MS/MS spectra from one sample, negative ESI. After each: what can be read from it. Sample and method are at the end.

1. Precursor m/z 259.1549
59.014 58 C2H3O2-
59.058 19
87.009 100 C3H3O3-
99.046 24 C5H7O2-
106.033 20
143.071 19 C7H11O3-
194.123 18
259.156 54 C13H23O5- precursor
Call: Ion formula C13H23O5-; adduct and structure open. Observed at 953 s. Energy setting: 30.

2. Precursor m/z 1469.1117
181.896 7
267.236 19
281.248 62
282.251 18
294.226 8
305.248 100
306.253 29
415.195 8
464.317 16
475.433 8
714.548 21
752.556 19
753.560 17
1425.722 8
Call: No annotation. Observed at 954 s. Energy setting: 30.

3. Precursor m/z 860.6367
157.817 3
168.043 41 C4H11NO4P-
210.187 3
224.070 6 C7H15NO5P-
269.249 12 C17H33O2-
281.248 100 C18H33O2-
281.285 5 C19H37O-
282.252 8
283.264 4 C18H35O2-
295.265 7 C19H35O2-
296.268 4
297.280 71 C19H37O2-
309.279 20 C20H37O2-
399.978 4
522.367 7
786.603 37 C44H85NO8P- (C3H6O2 lost)
787.458 6
787.631 71
Call: phosphatidylcholine; PC 18:1_19:0; C45H88NO8P; [M+CH3COO]-. Observed at 954 s. Energy setting: 30.

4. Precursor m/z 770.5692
140.013 2
267.232 3
281.209 4
281.249 100 C18H33O2-
282.254 7
293.250 3
295.264 31 C19H35O2-
296.267 2
309.280 44 C20H37O2-
506.362 4
560.447 2
670.723 2
709.638 3
Call: phosphatidylethanolamine; PE 38:2; C43H82NO8P; [M-H]-. Only the total of carbons and double bonds is known. Observed at 954 s. Energy setting: 30.

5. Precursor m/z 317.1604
59.014 100 C2H3O2-
87.009 49 C3H3O3-
99.045 69 C5H7O2-
125.062 19
317.160 33 C15H25O7- precursor
Call: Ion formula C15H25O7-; adduct and structure open. Observed at 954 s. Energy setting: 30.

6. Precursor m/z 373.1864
59.014 100 C2H3O2-
87.009 27 C3H3O3-
120.097 19
345.691 21
Call: Ion formula C18H29O8-; adduct and structure open. Observed at 954 s. Energy setting: 30.

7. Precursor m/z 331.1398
59.014 100 C2H3O2-
87.009 16 C3H3O3-
221.190 11
238.734 8
260.834 9
271.119 15 C13H19O6- (C2H4O2 lost)
Call: Ion formula C15H23O8-; adduct and structure open. Observed at 955 s. Energy setting: 30.

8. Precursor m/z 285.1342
59.014 100 C2H3O2-
87.009 80 C3H3O3-
101.053 40
265.888 49
267.196 71
Call: Ion formula C14H21O6-; adduct and structure open. Observed at 955 s. Energy setting: 30.

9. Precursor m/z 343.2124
59.014 100 C2H3O2-
60.947 25
87.009 33 C3H3O3-
143.929 27
199.222 27
Call: Ion formula C18H31O6-; adduct and structure open. Observed at 955 s. Energy setting: 30.

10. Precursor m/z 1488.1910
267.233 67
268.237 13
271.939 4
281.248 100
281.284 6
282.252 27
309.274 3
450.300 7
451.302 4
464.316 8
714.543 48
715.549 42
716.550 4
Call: No annotation. Observed at 955 s. Energy setting: 30.

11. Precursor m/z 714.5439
78.959 1
140.012 3
196.038 2
253.217 2
267.233 86 C17H31O2-
268.237 5
281.249 100 C18H33O2-
282.252 7
432.289 4 C22H43NO5P-
446.305 3
450.299 8 C22H45NO6P-
464.315 7 C23H47NO6P-
714.545 18 C40H77NO7P- precursor
Call: Ion formula C40H77NO7P-; adduct and structure open. Likely class: Glycerophospholipids. Observed at 956 s. Energy setting: 30.

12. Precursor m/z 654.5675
111.899 1
115.974 1
120.992 1
195.176 2
202.121 1
226.217 2
256.229 2
309.316 4 C21H41O-
310.321 2
354.340 3
355.322 3
380.351 6
396.348 4
546.525 5 C36H68NO2-
562.514 2
576.533 2
594.547 100 C37H72NO4- (C2H4O2 lost)
595.548 14
Call: Ion formula C39H76NO6-; adduct and structure open. Observed at 956 s. Energy setting: 30.

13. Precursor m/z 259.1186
59.014 55 C2H3O2-
87.009 100 C3H3O3-
97.066 20 C6H9O-
99.046 28 C5H7O2-
259.120 98 C12H19O6- precursor
Call: Ion formula C12H19O6-; adduct and structure open. Observed at 956 s. Energy setting: 30.

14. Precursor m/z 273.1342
55.942 22
57.034 25 C3H5O-
59.014 100 C2H3O2-
77.892 23
87.009 59 C3H3O3-
100.115 24
141.890 23
213.078 82
273.135 95 C13H21O6- precursor
Call: Ion formula C13H21O6-; adduct and structure open. Observed at 956 s. Energy setting: 30.

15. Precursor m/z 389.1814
57.035 6 C3H5O-
59.014 100 C2H3O2-
74.964 4
87.009 7 C3H3O3-
184.010 4
Call: Ion formula C18H29O9-; adduct and structure open. Observed at 956 s. Energy setting: 30.

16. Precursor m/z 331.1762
59.014 100 C2H3O2-
87.009 11 C3H3O3-
113.061 9 C6H9O2-
271.121 11
Call: Ion formula C16H27O7-; adduct and structure open. Observed at 956 s. Energy setting: 30.

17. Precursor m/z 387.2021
58.070 18
59.014 100 C2H3O2-
87.009 39 C3H3O3-
99.045 21 C5H7O2-
347.279 19
387.204 41 C19H31O8- precursor
Call: Ion formula C19H31O8-; adduct and structure open. Observed at 956 s. Energy setting: 30.

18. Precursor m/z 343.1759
59.014 100 C2H3O2-
73.029 28 C3H5O2-
87.009 40 C3H3O3-
285.881 29
Call: Ion formula C17H27O7-; adduct and structure open. Observed at 956 s. Energy setting: 30.

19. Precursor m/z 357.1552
57.034 26 C3H5O-
59.014 100 C2H3O2-
72.090 19
87.009 33 C3H3O3-
127.040 23 C6H7O3-
143.072 23 C7H11O3-
188.913 20
301.714 19
Call: Ion formula C17H25O8-; adduct and structure open. Observed at 956 s. Energy setting: 30.

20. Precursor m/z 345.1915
57.035 21 C3H5O-
59.014 100 C2H3O2-
61.938 15
87.009 35 C3H3O3-
113.061 24 C6H9O2-
308.272 16
Call: Ion formula C17H29O7-; adduct and structure open. Observed at 957 s. Energy setting: 30.

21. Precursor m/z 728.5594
80.951 1
140.012 1
267.233 100 C17H31O2-
268.237 6
279.233 47 C18H31O2-
280.236 3
281.249 4 C18H33O2-
448.318 2
460.318 4
466.329 4
478.331 8 C24H49NO6P-
728.561 22 C41H79NO7P- precursor
Call: Ion C41H79NO7P-, likely [M-H]- of C41H80NO7P; structure open. Likely class: Glycerophospholipids. Observed at 957 s. Energy setting: 30.

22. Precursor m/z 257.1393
59.014 41 C2H3O2-
61.035 22
87.009 38 C3H3O3-
143.128 23
153.091 35 C9H13O2-
257.140 100 C13H21O5- precursor
Call: Ion formula C13H21O5-; adduct and structure open. Observed at 958 s. Energy setting: 30.

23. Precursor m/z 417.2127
57.035 12 C3H5O-
59.014 100 C2H3O2-
69.900 10
82.078 11
87.009 19 C3H3O3-
400.899 11
Call: Ion formula C20H33O9-; adduct and structure open. Observed at 958 s. Energy setting: 30.

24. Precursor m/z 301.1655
59.014 100 C2H3O2-
87.009 40 C3H3O3-
151.124 18
301.166 44 C15H25O6- precursor
Call: Ion formula C15H25O6-; adduct and structure open. Observed at 958 s. Energy setting: 30.

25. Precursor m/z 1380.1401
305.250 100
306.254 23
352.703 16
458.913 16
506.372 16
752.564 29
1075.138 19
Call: No annotation. Observed at 958 s. Energy setting: 30.

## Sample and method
Organism: Caenorhabditis elegans
Acquired on: Thermo Orbitrap ID-X Tribrid
Sample metadata: method: negative mode lipidomics, C18; genotype: wild type; material: whole worms (day 1 adults); medium: NGM plates with OP50, 51 mM NaCl; time: day 1 adult; chromatography: Reversed phase; Thermo Accucore Vanquish C18+ UHPLC (100 x 2.1mm, 1.5um)
Title: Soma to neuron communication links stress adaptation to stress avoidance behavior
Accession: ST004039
